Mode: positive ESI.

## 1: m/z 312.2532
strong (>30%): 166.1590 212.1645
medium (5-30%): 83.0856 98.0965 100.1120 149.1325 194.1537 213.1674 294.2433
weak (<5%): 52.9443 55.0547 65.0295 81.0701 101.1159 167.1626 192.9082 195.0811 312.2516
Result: Likely formula C18H33NO3 ([M+H]+, ion C18H34NO3+). Estimated probability 0.73. Elutes at 323 s.
Peaks: 81.0701 = C6H9+ | 83.0856 = C6H11+ | 98.0965 = C6H12N+ | 100.1120 = C6H14N+ | 149.1325 = C11H17+ | 166.1590 = C11H20N+ | 194.1537 = C12H20NO+ | 212.1645 = C12H22NO2+ | 294.2433 = C18H32NO2+ loss of H2O | 312.2516 = C18H34NO3+ precursor
Structure candidates for C18H33NO3 [M+H]+, most likely first: O=C(O)CCCCCCCCCCC(=O)NC1CCCCC1 (in silico), p=0.11 | not listed, p=0.89

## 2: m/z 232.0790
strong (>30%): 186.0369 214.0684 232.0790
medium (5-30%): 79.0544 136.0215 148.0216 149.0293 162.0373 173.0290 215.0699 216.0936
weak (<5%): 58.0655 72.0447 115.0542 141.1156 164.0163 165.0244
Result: The ion is C13H14NOS+. Class: Benzothiazoles. Estimated probability 0.99. Elutes at 326 s.
Peaks: 79.0544 = C6H7+ | 115.0542 = C9H7+ | 136.0215 = C7H6NS+ loss of C6H8O | 148.0216 = C8H6NS+ loss of C5H8O | 149.0293 = C8H7NS+• | 162.0373 = C9H8NS+ loss of C4H6O | 164.0163 = C8H6NOS+ loss of C5H8 | 173.0290 = C10H7NS+• | 186.0369 = C11H8NS+ loss of C2H6O | 214.0684 = C13H12NS+ loss of H2O | 232.0790 = C13H14NOS+ precursor

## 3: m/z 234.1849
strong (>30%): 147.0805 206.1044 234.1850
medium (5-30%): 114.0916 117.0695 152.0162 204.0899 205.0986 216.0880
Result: Likely formula C15H23NO ([M+H]+, ion C15H24NO+). Estimated probability 0.96. Elutes at 328 s.
Peaks: 114.0916 = C6H12NO+ | 117.0695 = C9H9+ | 147.0805 = C10H11O+ loss of C5H13N | 234.1850 = C15H24NO+ precursor
Structure candidates for C15H23NO [M+H]+, most likely first: Meptazinol, CCC1(c2cccc(O)c2)CCCCN(C)C1, p=0.18 | not listed, p=0.82

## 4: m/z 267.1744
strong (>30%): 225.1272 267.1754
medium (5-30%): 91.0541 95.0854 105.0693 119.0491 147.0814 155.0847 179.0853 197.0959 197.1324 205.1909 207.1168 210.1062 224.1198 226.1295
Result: The ion is C19H23O+. Estimated probability 1.00. Elutes at 328 s.
Peaks: 91.0541 = C7H7+ | 95.0854 = C7H11+ | 105.0693 = C8H9+ | 119.0491 = C8H7O+ | 147.0814 = C10H11O+ | 155.0847 = C12H11+ | 179.0853 = C14H11+ loss of C5H12O | 197.0959 = C14H13O+ loss of C5H10 | 197.1324 = C15H17+ loss of C4H6O | 207.1168 = C16H15+ loss of C3H8O | 224.1198 = C16H16O+• | 225.1272 = C16H17O+ loss of C3H6 | 267.1754 = C19H23O+ precursor

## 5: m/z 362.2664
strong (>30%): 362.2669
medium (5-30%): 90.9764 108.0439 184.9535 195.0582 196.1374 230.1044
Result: Not annotated. Elutes at 330 s.

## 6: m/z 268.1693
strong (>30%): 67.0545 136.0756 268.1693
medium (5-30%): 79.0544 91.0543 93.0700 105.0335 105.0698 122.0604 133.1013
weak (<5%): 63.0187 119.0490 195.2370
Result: The ion is C18H22NO+. Class: Benzene and substituted derivatives. Estimated probability 1.00. Elutes at 335 s.
Peaks: 67.0545 = C5H7+ | 79.0544 = C6H7+ | 91.0543 = C7H7+ | 93.0700 = C7H9+ | 105.0335 = C7H5O+ | 105.0698 = C8H9+ | 119.0490 = C8H7O+ | 122.0604 = C7H8NO+ | 133.1013 = C10H13+ | 136.0756 = C8H10NO+ | 268.1693 = C18H22NO+ precursor

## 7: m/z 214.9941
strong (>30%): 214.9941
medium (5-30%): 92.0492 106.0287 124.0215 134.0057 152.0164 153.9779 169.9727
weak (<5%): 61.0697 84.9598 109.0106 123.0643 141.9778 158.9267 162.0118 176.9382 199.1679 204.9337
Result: The ion is C7H7N2O2S2+. Class: Benzothiazoles. Estimated probability 1.00. Elutes at 337 s.
Peaks: 92.0492 = C6H6N+ | 106.0287 = C6H4NO+ | 109.0106 = C6H5S+ | 124.0215 = C6H6NS+ loss of CHNO2S | 134.0057 = C7H4NS+ loss of H3NO2S | 141.9778 = C5H4NS2+ loss of C2H3NO2 | 152.0164 = C7H6NOS+ loss of HNOS | 153.9779 = C6H4NS2+ loss of CH3NO2 | 169.9727 = C6H4NOS2+ loss of CH3NO | 214.9941 = C7H7N2O2S2+ precursor

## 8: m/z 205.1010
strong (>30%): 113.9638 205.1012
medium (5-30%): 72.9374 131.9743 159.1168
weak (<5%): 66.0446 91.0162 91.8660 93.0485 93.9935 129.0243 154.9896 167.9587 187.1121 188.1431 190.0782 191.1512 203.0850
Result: Unknown. Elutes at 339 s.

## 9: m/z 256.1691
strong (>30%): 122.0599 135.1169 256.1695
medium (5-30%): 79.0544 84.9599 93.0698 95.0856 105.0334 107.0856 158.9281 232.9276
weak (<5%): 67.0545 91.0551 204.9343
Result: The ion is C17H22NO+. Class: Benzene and substituted derivatives. Estimated probability 1.00. Elutes at 339 s.
Peaks: 67.0545 = C5H7+ | 79.0544 = C6H7+ | 91.0551 = C7H7+ | 93.0698 = C7H9+ | 95.0856 = C7H11+ | 105.0334 = C7H5O+ | 107.0856 = C8H11+ | 122.0599 = C7H8NO+ | 135.1169 = C10H15+ | 256.1695 = C17H22NO+ precursor

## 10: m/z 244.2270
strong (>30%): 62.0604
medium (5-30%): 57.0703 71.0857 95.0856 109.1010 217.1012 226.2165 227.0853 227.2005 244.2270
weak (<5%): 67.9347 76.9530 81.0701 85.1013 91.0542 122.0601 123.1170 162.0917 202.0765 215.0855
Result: Level 3: NAE 12:0 | C14H29NO2 | [M+H]+. Elutes at 339 s.
Peaks: 57.0703 = C4H9+ | 62.0604 = C2H8NO+ | 71.0857 = C5H11+ | 95.0856 = C7H11+ | 109.1010 = C8H13+ | 226.2165 = C14H28NO+ loss of H2O | 227.2005 = C14H27O2+ loss of NH3 | 244.2270 = C14H30NO2+ precursor

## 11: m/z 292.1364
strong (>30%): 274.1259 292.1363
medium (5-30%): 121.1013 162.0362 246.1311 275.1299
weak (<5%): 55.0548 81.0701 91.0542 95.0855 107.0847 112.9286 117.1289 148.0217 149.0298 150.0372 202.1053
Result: Likely formula C16H21NO2S ([M+H]+, ion C16H22NO2S+). Class: Benzothiazoles. Estimated probability 0.97. Elutes at 340 s.
Peaks: 121.1013 = C9H13+ | 162.0362 = C9H8NS+ | 246.1311 = C15H20NS+ loss of CH2O2 | 274.1259 = C16H20NOS+ loss of H2O | 292.1363 = C16H22NO2S+ precursor
Structure candidates for C16H21NO2S [M+H]+, most likely first: O=C(O)CCCCCCCCc1nc2ccccc2s1 (in silico), p=0.22 | not listed, p=0.78

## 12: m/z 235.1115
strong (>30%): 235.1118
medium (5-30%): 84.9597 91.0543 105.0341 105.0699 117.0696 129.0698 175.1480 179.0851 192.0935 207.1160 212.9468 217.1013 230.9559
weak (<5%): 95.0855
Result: The ion is C17H15O+. Estimated probability 0.99. Elutes at 347 s.
Peaks: 91.0543 = C7H7+ | 105.0341 = C7H5O+ | 105.0699 = C8H9+ | 117.0696 = C9H9+ | 129.0698 = C10H9+ | 179.0851 = C14H11+ loss of C3H4O | 192.0935 = C15H12+• | 207.1160 = C16H15+ loss of CO | 217.1013 = C17H13+ loss of H2O | 235.1118 = C17H15O+ precursor

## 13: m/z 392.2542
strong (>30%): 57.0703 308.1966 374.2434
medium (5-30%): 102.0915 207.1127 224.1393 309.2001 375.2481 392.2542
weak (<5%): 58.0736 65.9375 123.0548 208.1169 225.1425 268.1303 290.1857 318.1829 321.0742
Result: Likely formula C21H33N3O4 ([M+H]+, ion C21H34N3O4+). Estimated probability 0.75. Elutes at 352 s.
Peaks: 57.0703 = C4H9+ | 102.0915 = C5H12NO+ | 207.1127 = C11H15N2O2+ | 224.1393 = C11H18N3O2+ | 308.1966 = C16H26N3O3+ loss of C5H8O | 374.2434 = C21H32N3O3+ loss of H2O | 392.2542 = C21H34N3O4+ precursor
Structure candidates for C21H33N3O4 [M+H]+, most likely first: CC(C)(C)C(=O)Nc1cc(NC(=O)C(C)(C)C)c(O)c(NC(=O)C(C)(C)C)c1 (in silico), p=0.19 | not listed, p=0.81

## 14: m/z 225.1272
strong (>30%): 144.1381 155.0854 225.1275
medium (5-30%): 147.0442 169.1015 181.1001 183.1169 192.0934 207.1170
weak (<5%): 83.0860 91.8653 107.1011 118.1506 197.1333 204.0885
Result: The ion is C16H17O+. Estimated probability 0.96. Elutes at 352 s.
Peaks: 83.0860 = C6H11+ | 155.0854 = C12H11+ loss of C4H6O | 169.1015 = C13H13+ loss of C3H4O | 183.1169 = C14H15+ loss of C2H2O | 192.0934 = C15H12+• | 197.1333 = C15H17+ loss of CO | 207.1170 = C16H15+ loss of H2O | 225.1275 = C16H17O+ precursor
Structure candidates for C16H16O [M+H]+, most likely first: 1-[4-(4-ethylphenyl)phenyl]ethanone, CCc1ccc(-c2ccc(C(C)=O)cc2)cc1, p=0.11 | hexadeca-6,8-dien-10,12,14-triynal, CC#CC#CC#CC=CC=CCCCCC=O, p=0.04 | CC12CCCC13C(=CC2=O)Cc1ccccc13, p=0.04 | not listed, p=0.81

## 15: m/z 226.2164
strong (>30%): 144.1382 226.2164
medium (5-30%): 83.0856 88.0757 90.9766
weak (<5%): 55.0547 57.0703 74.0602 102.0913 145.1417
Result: The ion is C14H28NO+. Estimated probability 1.00. Elutes at 354 s.
Peaks: 83.0856 = C6H11+ | 88.0757 = C4H10NO+ | 144.1382 = C8H18NO+ loss of C6H10 | 226.2164 = C14H28NO+ precursor

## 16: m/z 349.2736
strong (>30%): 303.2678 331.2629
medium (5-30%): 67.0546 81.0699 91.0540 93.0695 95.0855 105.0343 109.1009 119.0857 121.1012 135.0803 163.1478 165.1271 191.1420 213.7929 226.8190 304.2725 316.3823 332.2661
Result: The ion is C22H37O3+. Estimated probability 1.00. Elutes at 355 s.
Peaks: 67.0546 = C5H7+ | 81.0699 = C6H9+ | 91.0540 = C7H7+ | 93.0695 = C7H9+ | 95.0855 = C7H11+ | 105.0343 = C7H5O+ | 109.1009 = C8H13+ | 119.0857 = C9H11+ | 121.1012 = C9H13+ | 135.0803 = C9H11O+ | 163.1478 = C12H19+ | 165.1271 = C11H17O+ | 303.2678 = C21H35O+ loss of CH2O2 | 331.2629 = C22H35O2+ loss of H2O

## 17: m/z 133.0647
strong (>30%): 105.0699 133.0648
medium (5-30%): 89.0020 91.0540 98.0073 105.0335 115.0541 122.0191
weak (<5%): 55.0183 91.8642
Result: The ion is C9H9O+. Estimated probability 1.00. Elutes at 356 s.
Peaks: 55.0183 = C3H3O+ loss of C6H6 | 91.0540 = C7H7+ loss of C2H2O | 105.0335 = C7H5O+ loss of C2H4 | 105.0699 = C8H9+ loss of CO | 115.0541 = C9H7+ loss of H2O | 133.0648 = C9H9O+ precursor

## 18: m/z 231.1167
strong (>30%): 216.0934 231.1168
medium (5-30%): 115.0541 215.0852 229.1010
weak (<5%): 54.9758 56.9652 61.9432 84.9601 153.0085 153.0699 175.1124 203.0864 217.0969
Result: The ion is C18H15+. Estimated probability 1.00. Elutes at 358 s.
Peaks: 115.0541 = C9H7+ | 153.0699 = C12H9+ loss of C6H6 | 203.0864 = C16H11+ loss of C2H4 | 215.0852 = C17H11+ loss of CH4 | 216.0934 = C17H12+• | 231.1168 = C18H15+ precursor

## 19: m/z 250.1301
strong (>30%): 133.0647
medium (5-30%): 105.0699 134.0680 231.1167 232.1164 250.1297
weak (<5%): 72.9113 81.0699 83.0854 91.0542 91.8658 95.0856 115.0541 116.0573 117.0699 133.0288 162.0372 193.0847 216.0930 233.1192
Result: Unassigned. Elutes at 359 s.

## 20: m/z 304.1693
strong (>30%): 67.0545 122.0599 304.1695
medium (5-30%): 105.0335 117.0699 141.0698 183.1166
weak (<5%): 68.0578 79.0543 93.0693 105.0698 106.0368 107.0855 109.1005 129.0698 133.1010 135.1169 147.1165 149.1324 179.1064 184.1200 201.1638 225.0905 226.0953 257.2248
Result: The ion is C21H22NO+. Estimated probability 0.98. Elutes at 359 s.
Peaks: 67.0545 = C5H7+ | 105.0335 = C7H5O+ | 105.0698 = C8H9+ | 117.0699 = C9H9+ | 122.0599 = C7H8NO+ | 141.0698 = C11H9+ | 183.1166 = C14H15+ | 304.1695 = C21H22NO+ precursor

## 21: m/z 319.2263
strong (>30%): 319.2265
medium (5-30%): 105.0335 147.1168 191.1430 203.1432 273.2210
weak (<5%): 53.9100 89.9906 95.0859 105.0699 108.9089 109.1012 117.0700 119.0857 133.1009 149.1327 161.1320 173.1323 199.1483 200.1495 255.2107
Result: The ion is C20H31O3+. Class: Prenol lipids. Estimated probability 1.00. Elutes at 360 s.
Peaks: 95.0859 = C7H11+ | 105.0335 = C7H5O+ | 105.0699 = C8H9+ | 109.1012 = C8H13+ | 117.0700 = C9H9+ | 119.0857 = C9H11+ | 133.1009 = C10H13+ | 147.1168 = C11H15+ | 149.1327 = C11H17+ | 161.1320 = C12H17+ | 173.1323 = C13H17+ | 191.1430 = C13H19O+ | 199.1483 = C15H19+ | 203.1432 = C14H19O+ | 255.2107 = C19H27+ loss of CH2O2 + H2O | 273.2210 = C19H29O+ loss of CH2O2 | 319.2265 = C20H31O3+ precursor

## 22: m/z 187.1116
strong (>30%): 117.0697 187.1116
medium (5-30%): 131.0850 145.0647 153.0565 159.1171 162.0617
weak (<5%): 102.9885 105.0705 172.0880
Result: The ion is C13H15O+. Estimated probability 1.00. Elutes at 360 s.
Peaks: 105.0705 = C8H9+ loss of C5H6O | 117.0697 = C9H9+ loss of C4H6O | 131.0850 = C10H11+ loss of C3H4O | 145.0647 = C10H9O+ loss of C3H6 | 159.1171 = C12H15+ loss of CO | 172.0880 = C12H12O+• | 187.1116 = C13H15O+ precursor

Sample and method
Source: Marinobacter
Mass spectrometer: Q Exactive
Preparation in this study: C18 reversed-phase UHPLC on a Thermo Q Exactive, positive polarity data-dependent MS/MS.
Data set: Bacterial inhibitory zone exp 20190118
